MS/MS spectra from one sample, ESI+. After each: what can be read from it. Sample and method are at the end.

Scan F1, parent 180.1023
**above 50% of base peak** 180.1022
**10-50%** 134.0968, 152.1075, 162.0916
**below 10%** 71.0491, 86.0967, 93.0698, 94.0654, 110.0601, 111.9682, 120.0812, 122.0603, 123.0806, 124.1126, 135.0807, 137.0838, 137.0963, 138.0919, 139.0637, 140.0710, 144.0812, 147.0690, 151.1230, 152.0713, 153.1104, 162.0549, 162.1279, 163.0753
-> C10H14NO2+; most likely C10H13NO2 as [M+H]+. No structure assigned. RT = 139 s.
Peak formulas, by exact mass: 71.0491 = C4H7O+; 93.0698 = C7H9+ loss of C3H5NO2; 94.0654 = C6H8N+ loss of C4H6O2; 110.0601 = C6H8NO+ loss of C4H6O; 120.0812 = C8H10N+ loss of C2H4O2; 122.0603 = C7H8NO+ loss of C3H6O; 123.0806 = C8H11O+ loss of C2H3NO; 124.1126 = C8H14N+ loss of C2O2; 134.0968 = C9H12N+ loss of CH2O2; 135.0807 = C9H11O+ loss of CH3NO; 137.0963 = C9H13O+ loss of HNCO; 138.0919 = C8H12NO+ loss of C2H2O; 140.0710 = C7H10NO2+ loss of C3H4; 144.0812 = C10H10N+ loss of 2 H2O; 152.0713 = C8H10NO2+ loss of C2H4; 152.1075 = C9H14NO+ loss of CO; 162.0916 = C10H12NO+ loss of H2O; 163.0753 = C10H11O2+ loss of NH3; 180.1022 = precursor

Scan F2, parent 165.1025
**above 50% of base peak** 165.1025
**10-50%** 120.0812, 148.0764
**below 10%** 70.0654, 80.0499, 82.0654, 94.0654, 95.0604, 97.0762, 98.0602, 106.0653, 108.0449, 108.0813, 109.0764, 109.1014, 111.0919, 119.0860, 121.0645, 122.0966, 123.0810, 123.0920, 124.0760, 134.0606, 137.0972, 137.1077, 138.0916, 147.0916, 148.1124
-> Ion formula C9H13N2O+; adduct and structure open. RT = 143 s.
Peak formulas, by exact mass: 70.0654 = C4H8N+ loss of C5H5NO; 80.0499 = C5H6N+ loss of C4H7NO; 82.0654 = C5H8N+ loss of C4H5NO; 94.0654 = C6H8N+ loss of C3H5NO; 95.0604 = C5H7N2+ loss of C4H6O; 97.0762 = C5H9N2+ loss of C4H4O; 98.0602 = C5H8NO+ loss of C4H5N; 106.0653 = C7H8N+ loss of C2H5NO; 108.0449 = C6H6NO+ loss of C3H7N; 108.0813 = C7H10N+ loss of C2H3NO; 109.0764 = C6H9N2+ loss of C3H4O; 109.1014 = C8H13+ loss of CN2O; 111.0919 = C6H11N2+ loss of C3H2O; 120.0812 = C8H10N+ loss of CH3NO; 121.0645 = C8H9O+ loss of CH4N2; 122.0966 = C8H12N+ loss of HNCO; 123.0810 = C8H11O+ loss of CH2N2; 123.0920 = C7H11N2+ loss of C2H2O; 124.0760 = C7H10NO+ loss of C2H3N; 134.0606 = C8H8NO+ loss of CH5N; 137.1077 = C8H13N2+ loss of CO; 138.0916 = C8H12NO+ loss of HCN; 147.0916 = C9H11N2+ loss of H2O; 148.0764 = C9H10NO+ loss of NH3; 165.1025 = precursor

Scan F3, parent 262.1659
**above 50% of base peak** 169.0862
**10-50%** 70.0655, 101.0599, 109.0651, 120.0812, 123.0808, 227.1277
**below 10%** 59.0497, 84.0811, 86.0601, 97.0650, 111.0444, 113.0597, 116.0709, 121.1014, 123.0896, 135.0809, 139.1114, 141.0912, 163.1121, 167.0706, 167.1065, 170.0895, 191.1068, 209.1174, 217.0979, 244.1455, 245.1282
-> C12H24NO5+; most likely C12H20O5 as [M+NH4]+. No structure assigned. RT = 135 s.
Peak formulas, by exact mass: 97.0650 = C6H9O+; 101.0599 = C5H9O2+; 109.0651 = C7H9O+; 111.0444 = C6H7O2+; 121.1014 = C9H13+; 123.0808 = C8H11O+; 167.1065 = C10H15O2+ loss of C2H9NO3; 169.0862 = C9H13O3+ loss of C3H11NO2; 227.1277 = C12H19O4+ loss of H2O + NH3

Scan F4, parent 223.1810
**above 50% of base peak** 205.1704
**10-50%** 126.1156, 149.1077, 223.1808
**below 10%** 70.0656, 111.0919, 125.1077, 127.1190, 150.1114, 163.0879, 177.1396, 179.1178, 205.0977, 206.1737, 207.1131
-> C13H23N2O+; most likely C13H22N2O as [M+H]+. No structure assigned. RT = 153 s.
Peak formulas, by exact mass: 149.1077 = C9H13N2+ loss of C4H10O; 179.1178 = C10H15N2O+ loss of C3H8; 205.1704 = C13H21N2+ loss of H2O; 223.1808 = precursor

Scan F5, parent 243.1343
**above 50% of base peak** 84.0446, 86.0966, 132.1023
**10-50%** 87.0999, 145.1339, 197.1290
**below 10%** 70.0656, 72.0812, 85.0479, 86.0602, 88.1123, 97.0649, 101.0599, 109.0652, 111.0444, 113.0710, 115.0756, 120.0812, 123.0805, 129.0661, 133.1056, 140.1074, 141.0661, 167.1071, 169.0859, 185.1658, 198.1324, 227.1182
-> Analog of Pyroglutamylvaline (CC(C)C(NC(=O)C1CCC(=O)N1)C(=O)O); mass difference +14.0157, +CH2. Ion C11H19N2O4+, neutral C11H18N2O4. The formula is firmer than the structure. RT = 137 s.
Peak formulas, by exact mass: 70.0656 = C4H8N+; 72.0812 = C4H10N+; 84.0446 = C4H6NO+; 86.0966 = C5H12N+; 129.0661 = C5H9N2O2+; 132.1023 = C6H14NO2+; 197.1290 = C10H17N2O2+ loss of CH2O2

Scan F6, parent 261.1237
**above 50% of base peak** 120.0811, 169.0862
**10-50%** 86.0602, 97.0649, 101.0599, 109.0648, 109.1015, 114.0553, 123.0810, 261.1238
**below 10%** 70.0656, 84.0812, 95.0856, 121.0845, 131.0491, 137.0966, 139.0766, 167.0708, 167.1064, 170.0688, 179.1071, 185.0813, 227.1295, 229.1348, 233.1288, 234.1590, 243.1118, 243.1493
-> Ion formula C14H17N2O3+; adduct and structure open. Likely class: Carboxylic acids and derivatives. RT = 140 s.
Peak formulas, by exact mass: 70.0656 = C4H8N+; 84.0812 = C5H10N+; 86.0602 = C4H8NO+; 95.0856 = C7H11+; 97.0649 = C6H9O+; 101.0599 = C5H9O2+; 109.0648 = C7H9O+; 109.1015 = C8H13+; 114.0553 = C5H8NO2+; 120.0811 = C8H10N+; 123.0810 = C8H11O+; 131.0491 = C9H7O+; 137.0966 = C9H13O+; 139.0766 = C8H11O2+; 167.0708 = C9H11O3+ loss of C5H6N2; 167.1064 = C10H15O2+ loss of C4H2N2O; 169.0862 = C9H13O3+ loss of C5H4N2; 179.1071 = C11H15O2+ loss of C3H2N2O; 233.1288 = C13H17N2O2+ loss of CO; 261.1238 = precursor

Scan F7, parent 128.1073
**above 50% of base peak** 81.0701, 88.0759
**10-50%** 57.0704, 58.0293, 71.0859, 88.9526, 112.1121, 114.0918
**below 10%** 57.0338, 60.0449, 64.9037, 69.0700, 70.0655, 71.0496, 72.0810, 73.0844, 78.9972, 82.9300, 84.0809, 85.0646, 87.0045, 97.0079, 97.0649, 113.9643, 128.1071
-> Ion formula C7H14NO+; adduct and structure open. RT = 153 s.
Peak formulas, by exact mass: 57.0338 = C3H5O+ loss of C4H9N; 57.0704 = C4H9+ loss of C3H5NO; 58.0293 = C2H4NO+ loss of C5H10; 69.0700 = C5H9+ loss of C2H5NO; 70.0655 = C4H8N+ loss of C3H6O; 71.0859 = C5H11+ loss of C2H3NO; 72.0810 = C4H10N+ loss of C3H4O; 81.0701 = C6H9+ loss of CH5NO; 85.0646 = C5H9O+ loss of C2H5N; 88.0759 = C4H10NO+ loss of C3H4; 97.0649 = C6H9O+ loss of CH5N; 114.0918 = C6H12NO+ loss of CH2; 128.1071 = precursor

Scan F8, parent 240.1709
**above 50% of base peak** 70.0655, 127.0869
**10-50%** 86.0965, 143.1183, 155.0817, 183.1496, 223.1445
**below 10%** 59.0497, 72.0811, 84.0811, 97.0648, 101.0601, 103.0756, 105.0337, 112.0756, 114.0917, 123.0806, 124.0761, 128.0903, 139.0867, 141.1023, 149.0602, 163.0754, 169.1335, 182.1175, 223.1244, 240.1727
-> Ion formula C12H22N3O2+; adduct and structure open. Likely class: Carboxylic acids and derivatives. RT = 140 s.
Peak formulas, by exact mass: 70.0655 = C4H8N+; 86.0965 = C5H12N+; 97.0648 = C6H9O+; 105.0337 = C7H5O+; 123.0806 = C8H11O+; 127.0869 = C6H11N2O+; 143.1183 = C7H15N2O+ loss of C5H7NO; 155.0817 = C7H11N2O2+ loss of C5H11N; 169.1335 = C9H17N2O+ loss of C3H5NO; 183.1496 = C10H19N2O+ loss of C2H3NO; 223.1445 = C12H19N2O2+ loss of NH3; 240.1727 = precursor

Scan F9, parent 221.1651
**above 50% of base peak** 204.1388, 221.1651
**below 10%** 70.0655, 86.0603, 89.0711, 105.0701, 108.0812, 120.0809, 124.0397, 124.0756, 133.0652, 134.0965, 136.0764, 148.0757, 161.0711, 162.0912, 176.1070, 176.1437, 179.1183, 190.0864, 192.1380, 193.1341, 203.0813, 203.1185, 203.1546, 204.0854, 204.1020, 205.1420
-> C13H21N2O+; most likely C13H20N2O as [M+H]+. No structure assigned. RT = 158 s.
Peak formulas, by exact mass: 70.0655 = C4H8N+; 89.0711 = C3H9N2O+; 105.0701 = C8H9+; 120.0809 = C8H10N+; 124.0756 = C7H10NO+ loss of C6H11N; 133.0652 = C9H9O+ loss of C4H12N2; 134.0965 = C9H12N+ loss of C4H9NO; 148.0757 = C9H10NO+ loss of C4H11N; 162.0912 = C10H12NO+ loss of C3H9N; 176.1070 = C11H14NO+ loss of C2H7N; 176.1437 = C12H18N+ loss of CH3NO; 179.1183 = C10H15N2O+ loss of C3H6; 192.1380 = C12H18NO+ loss of CH3N; 193.1341 = C11H17N2O+ loss of C2H4; 203.1546 = C13H19N2+ loss of H2O; 204.1388 = C13H18NO+ loss of NH3; 221.1651 = precursor

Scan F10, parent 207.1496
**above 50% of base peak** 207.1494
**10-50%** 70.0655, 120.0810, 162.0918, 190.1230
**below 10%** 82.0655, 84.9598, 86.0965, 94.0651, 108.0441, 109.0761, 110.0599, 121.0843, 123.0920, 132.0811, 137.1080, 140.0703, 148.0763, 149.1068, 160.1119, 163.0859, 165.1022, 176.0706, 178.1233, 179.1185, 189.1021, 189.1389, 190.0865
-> C12H19N2O+; most likely C12H18N2O as [M+H]+. No structure assigned. RT = 133 s.
Possible structures for C12H18N2O [M+H]+ (probability): N-[4-(2-aminoethyl)phenyl]butanamide, CCCC(=O)Nc1ccc(CCN)cc1 (26%); none of these (74%)
Peak formulas, by exact mass: 70.0655 = C4H8N+; 82.0655 = C5H8N+; 86.0965 = C5H12N+; 94.0651 = C6H8N+; 108.0441 = C6H6NO+ loss of C6H13N; 109.0761 = C6H9N2+ loss of C6H10O; 110.0599 = C6H8NO+ loss of C6H11N; 120.0810 = C8H10N+ loss of C4H9NO; 123.0920 = C7H11N2+ loss of C5H8O; 132.0811 = C9H10N+ loss of C3H9NO; 137.1080 = C8H13N2+ loss of C4H6O; 148.0763 = C9H10NO+ loss of C3H9N; 149.1068 = C9H13N2+ loss of C3H6O; 160.1119 = C11H14N+ loss of CH5NO; 162.0918 = C10H12NO+ loss of C2H7N; 165.1022 = C9H13N2O+ loss of C3H6; 178.1233 = C11H16NO+ loss of CH3N; 179.1185 = C10H15N2O+ loss of C2H4; 189.1389 = C12H17N2+ loss of H2O; 190.1230 = C12H16NO+ loss of NH3; 207.1494 = precursor

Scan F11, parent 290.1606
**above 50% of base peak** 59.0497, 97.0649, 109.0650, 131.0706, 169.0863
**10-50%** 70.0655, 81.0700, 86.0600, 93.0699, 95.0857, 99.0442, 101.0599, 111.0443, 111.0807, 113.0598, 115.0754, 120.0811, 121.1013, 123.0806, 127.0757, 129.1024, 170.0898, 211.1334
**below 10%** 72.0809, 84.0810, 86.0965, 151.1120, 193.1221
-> Ion formula C13H24NO6+; adduct and structure open. RT = 146 s.
Peak formulas, by exact mass: 59.0497 = C3H7O+; 81.0700 = C6H9+; 93.0699 = C7H9+; 95.0857 = C7H11+; 97.0649 = C6H9O+; 99.0442 = C5H7O2+; 101.0599 = C5H9O2+; 109.0650 = C7H9O+; 111.0443 = C6H7O2+; 111.0807 = C7H11O+; 113.0598 = C6H9O2+; 115.0754 = C6H11O2+; 121.1013 = C9H13+; 123.0806 = C8H11O+; 127.0757 = C7H11O2+; 131.0706 = C6H11O3+; 151.1120 = C10H15O+; 169.0863 = C9H13O3+; 193.1221 = C12H17O2+ loss of CH7NO4; 211.1334 = C12H19O3+ loss of CH5NO3

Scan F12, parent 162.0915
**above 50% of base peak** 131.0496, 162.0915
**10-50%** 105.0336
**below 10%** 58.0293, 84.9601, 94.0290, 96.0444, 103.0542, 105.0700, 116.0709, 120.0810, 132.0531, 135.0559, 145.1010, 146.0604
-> Ion formula C10H12NO+; adduct and structure open. RT = 160 s.
Peak formulas, by exact mass: 58.0293 = C2H4NO+; 94.0290 = C5H4NO+ loss of C5H8; 103.0542 = C8H7+ loss of C2H5NO; 105.0336 = C7H5O+ loss of C3H7N; 105.0700 = C8H9+ loss of C2H3NO; 120.0810 = C8H10N+ loss of C2H2O; 131.0496 = C9H7O+ loss of CH5N; 162.0915 = precursor

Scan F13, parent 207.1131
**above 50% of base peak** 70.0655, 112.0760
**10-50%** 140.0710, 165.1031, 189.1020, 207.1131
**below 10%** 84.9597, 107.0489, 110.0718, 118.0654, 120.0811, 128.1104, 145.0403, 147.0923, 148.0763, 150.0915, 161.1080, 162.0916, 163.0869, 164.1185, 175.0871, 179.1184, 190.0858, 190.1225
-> C11H15N2O2+; most likely C11H14N2O2 as [M+H]+. No structure assigned. RT = 153 s.
Possible structures for C11H14N2O2 [M+H]+ (probability): CC(=O)N1CCCC1C(=O)c1ccc[nH]1 (in silico) (15%); none of these (85%)
Peak formulas, by exact mass: 70.0655 = C4H8N+; 112.0760 = C6H10NO+ loss of C5H5NO; 118.0654 = C8H8N+ loss of C3H7NO2; 140.0710 = C7H10NO2+ loss of C4H5N; 162.0916 = C10H12NO+ loss of CH3NO; 165.1031 = C9H13N2O+ loss of C2H2O; 179.1184 = C10H15N2O+ loss of CO; 189.1020 = C11H13N2O+ loss of H2O; 190.0858 = C11H12NO2+ loss of NH3; 207.1131 = precursor

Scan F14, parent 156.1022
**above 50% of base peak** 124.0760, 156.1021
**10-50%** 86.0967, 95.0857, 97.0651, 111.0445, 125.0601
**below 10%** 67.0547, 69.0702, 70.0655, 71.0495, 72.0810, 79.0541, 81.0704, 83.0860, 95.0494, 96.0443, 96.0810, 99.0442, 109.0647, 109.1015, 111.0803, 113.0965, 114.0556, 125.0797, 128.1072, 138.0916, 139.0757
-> C8H14NO2+; most likely C8H13NO2 as [M+H]+. No structure assigned. RT = 142 s.
Peak formulas, by exact mass: 67.0547 = C5H7+ loss of C3H7NO2; 70.0655 = C4H8N+ loss of C4H6O2; 81.0704 = C6H9+ loss of C2H5NO2; 86.0967 = C5H12N+ loss of C3H2O2; 95.0857 = C7H11+ loss of CH3NO2; 96.0443 = C5H6NO+ loss of C3H8O; 96.0810 = C6H10N+ loss of C2H4O2; 97.0651 = C6H9O+ loss of C2H5NO; 99.0442 = C5H7O2+ loss of C3H7N; 111.0445 = C6H7O2+ loss of C2H7N; 111.0803 = C7H11O+ loss of CH3NO; 124.0760 = C7H10NO+ loss of CH4O; 125.0601 = C7H9O2+ loss of CH5N; 128.1072 = C7H14NO+ loss of CO; 138.0916 = C8H12NO+ loss of H2O; 139.0757 = C8H11O2+ loss of NH3; 156.1021 = precursor

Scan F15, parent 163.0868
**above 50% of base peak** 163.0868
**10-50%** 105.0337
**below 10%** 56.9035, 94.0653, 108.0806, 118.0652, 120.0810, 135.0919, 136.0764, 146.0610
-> Ion formula C9H11N2O+; adduct and structure open. RT = 137 s.
Peak formulas, by exact mass: 94.0653 = C6H8N+ loss of C3H3NO; 105.0337 = C7H5O+ loss of C2H6N2; 108.0806 = C7H10N+ loss of C2HNO; 118.0652 = C8H8N+ loss of CH3NO; 120.0810 = C8H10N+ loss of HNCO; 135.0919 = C8H11N2+ loss of CO; 136.0764 = C8H10NO+ loss of HCN; 146.0610 = C9H8NO+ loss of NH3; 163.0868 = precursor

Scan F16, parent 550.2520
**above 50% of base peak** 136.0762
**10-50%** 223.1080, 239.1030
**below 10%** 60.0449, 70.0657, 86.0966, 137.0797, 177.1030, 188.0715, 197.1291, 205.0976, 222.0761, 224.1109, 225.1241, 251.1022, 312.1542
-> Ion formula C25H36N5O9+; adduct and structure open. Likely class: Polypeptides. RT = 155 s.
Peak formulas, by exact mass: 60.0449 = C2H6NO+; 86.0966 = C5H12N+; 136.0762 = C8H10NO+; 197.1291 = C10H17N2O2+; 205.0976 = C11H13N2O2+; 223.1080 = C11H15N2O3+; 225.1241 = C11H17N2O3+; 239.1030 = C11H15N2O4+

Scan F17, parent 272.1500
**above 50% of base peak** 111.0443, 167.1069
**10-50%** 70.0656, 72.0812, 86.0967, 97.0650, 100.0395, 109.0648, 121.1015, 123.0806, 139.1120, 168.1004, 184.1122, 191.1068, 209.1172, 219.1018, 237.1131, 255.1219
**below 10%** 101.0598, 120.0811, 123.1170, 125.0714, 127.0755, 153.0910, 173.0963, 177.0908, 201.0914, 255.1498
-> Ion formula C13H22NO5+; adduct and structure open. RT = 157 s.
Peak formulas, by exact mass: 97.0650 = C6H9O+; 101.0598 = C5H9O2+; 109.0648 = C7H9O+; 111.0443 = C6H7O2+; 121.1015 = C9H13+; 123.0806 = C8H11O+; 123.1170 = C9H15+; 127.0755 = C7H11O2+; 139.1120 = C9H15O+; 153.0910 = C9H13O2+; 167.1069 = C10H15O2+; 173.0963 = C12H13O+ loss of CH9NO4; 177.0908 = C11H13O2+ loss of C2H9NO3; 191.1068 = C12H15O2+ loss of CH7NO3; 201.0914 = C13H13O2+ loss of H9NO3; 209.1172 = C12H17O3+ loss of CH5NO2; 219.1018 = C13H15O3+ loss of 2 H2O + NH3; 237.1131 = C13H17O4+ loss of H2O + NH3

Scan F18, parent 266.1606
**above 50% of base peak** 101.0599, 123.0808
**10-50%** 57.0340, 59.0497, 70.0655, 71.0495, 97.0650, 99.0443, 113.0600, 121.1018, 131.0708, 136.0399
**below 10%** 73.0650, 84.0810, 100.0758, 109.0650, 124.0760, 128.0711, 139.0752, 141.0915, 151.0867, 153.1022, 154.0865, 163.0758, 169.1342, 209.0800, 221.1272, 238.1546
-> Ion formula C11H24NO6+; adduct and structure open. RT = 152 s.
Peak formulas, by exact mass: 57.0340 = C3H5O+; 59.0497 = C3H7O+; 71.0495 = C4H7O+; 73.0650 = C4H9O+; 97.0650 = C6H9O+; 99.0443 = C5H7O2+; 101.0599 = C5H9O2+; 109.0650 = C7H9O+; 113.0600 = C6H9O2+; 121.1018 = C9H13+; 123.0808 = C8H11O+; 131.0708 = C6H11O3+; 139.0752 = C8H11O2+; 141.0915 = C8H13O2+; 154.0865 = C8H12NO2+; 163.0758 = C10H11O2+

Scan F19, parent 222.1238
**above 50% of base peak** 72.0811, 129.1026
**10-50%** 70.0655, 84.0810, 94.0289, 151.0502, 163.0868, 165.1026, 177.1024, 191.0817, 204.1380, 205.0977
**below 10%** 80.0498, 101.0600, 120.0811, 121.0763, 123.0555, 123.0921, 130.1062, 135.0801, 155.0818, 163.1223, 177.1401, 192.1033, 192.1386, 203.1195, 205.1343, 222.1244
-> Ion formula C11H16N3O2+; adduct and structure open. Likely class: Carboxylic acids and derivatives. RT = 133 s.
Peak formulas, by exact mass: 70.0655 = C4H8N+; 72.0811 = C4H10N+; 80.0498 = C5H6N+; 84.0810 = C5H10N+; 94.0289 = C5H4NO+; 120.0811 = C8H10N+; 123.0555 = C6H7N2O+ loss of C5H9NO; 129.1026 = C6H13N2O+ loss of C5H3NO; 151.0502 = C7H7N2O2+ loss of C4H9N; 155.0818 = C7H11N2O2+ loss of C4H5N; 163.0868 = C9H11N2O+ loss of C2H5NO; 165.1026 = C9H13N2O+ loss of C2H3NO; 177.1024 = C10H13N2O+ loss of CH3NO; 191.0817 = C10H11N2O2+ loss of CH5N; 205.0977 = C11H13N2O2+ loss of NH3; 222.1244 = precursor

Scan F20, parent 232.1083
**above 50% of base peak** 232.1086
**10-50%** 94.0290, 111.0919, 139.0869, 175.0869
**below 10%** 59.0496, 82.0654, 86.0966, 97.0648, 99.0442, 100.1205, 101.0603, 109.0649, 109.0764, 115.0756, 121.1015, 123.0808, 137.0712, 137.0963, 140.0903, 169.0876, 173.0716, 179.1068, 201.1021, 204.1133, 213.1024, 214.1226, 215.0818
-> C12H14N3O2+; most likely C12H13N3O2 as [M+H]+. No structure assigned. RT = 147 s.
Peak formulas, by exact mass: 59.0496 = C3H7O+; 82.0654 = C5H8N+; 94.0290 = C5H4NO+; 97.0648 = C6H9O+; 99.0442 = C5H7O2+; 101.0603 = C5H9O2+; 109.0649 = C7H9O+; 109.0764 = C6H9N2+; 111.0919 = C6H11N2+; 115.0756 = C6H11O2+; 121.1015 = C9H13+; 123.0808 = C8H11O+; 137.0712 = C7H9N2O+ loss of C5H5NO; 137.0963 = C9H13O+ loss of C3HN3O; 139.0869 = C7H11N2O+ loss of C5H3NO; 173.0716 = C10H9N2O+ loss of C2H5NO; 175.0869 = C10H11N2O+ loss of C2H3NO; 204.1133 = C11H14N3O+ loss of CO; 215.0818 = C12H11N2O2+ loss of NH3; 232.1086 = precursor

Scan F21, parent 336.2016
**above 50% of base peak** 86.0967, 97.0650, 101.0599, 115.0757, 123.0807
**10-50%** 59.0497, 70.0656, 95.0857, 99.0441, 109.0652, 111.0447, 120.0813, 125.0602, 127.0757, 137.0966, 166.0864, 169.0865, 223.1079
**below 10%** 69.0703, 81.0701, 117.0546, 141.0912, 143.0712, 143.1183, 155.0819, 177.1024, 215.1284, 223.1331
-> Ion formula C15H30NO7+; adduct and structure open. RT = 159 s.
Peak formulas, by exact mass: 59.0497 = C3H7O+; 69.0703 = C5H9+; 81.0701 = C6H9+; 95.0857 = C7H11+; 97.0650 = C6H9O+; 99.0441 = C5H7O2+; 101.0599 = C5H9O2+; 109.0652 = C7H9O+; 111.0447 = C6H7O2+; 115.0757 = C6H11O2+; 117.0546 = C5H9O3+; 123.0807 = C8H11O+; 125.0602 = C7H9O2+; 127.0757 = C7H11O2+; 137.0966 = C9H13O+; 141.0912 = C8H13O2+; 143.0712 = C7H11O3+; 166.0864 = C9H12NO2+; 169.0865 = C9H13O3+; 215.1284 = C11H19O4+; 223.1331 = C13H19O3+

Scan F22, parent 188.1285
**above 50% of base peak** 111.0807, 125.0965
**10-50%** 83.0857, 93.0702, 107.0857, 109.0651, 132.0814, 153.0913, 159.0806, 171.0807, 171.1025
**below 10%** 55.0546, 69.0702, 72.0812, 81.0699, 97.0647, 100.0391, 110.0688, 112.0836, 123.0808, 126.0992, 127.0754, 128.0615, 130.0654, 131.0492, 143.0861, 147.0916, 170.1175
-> No annotation. RT = 159 s

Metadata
Organism or sample type: Homo sapiens
Acquired on: Q Exactive
Sample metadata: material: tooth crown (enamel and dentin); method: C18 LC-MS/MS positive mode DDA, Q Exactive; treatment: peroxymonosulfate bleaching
Project: phase 3 300 human teeth samples
Tags: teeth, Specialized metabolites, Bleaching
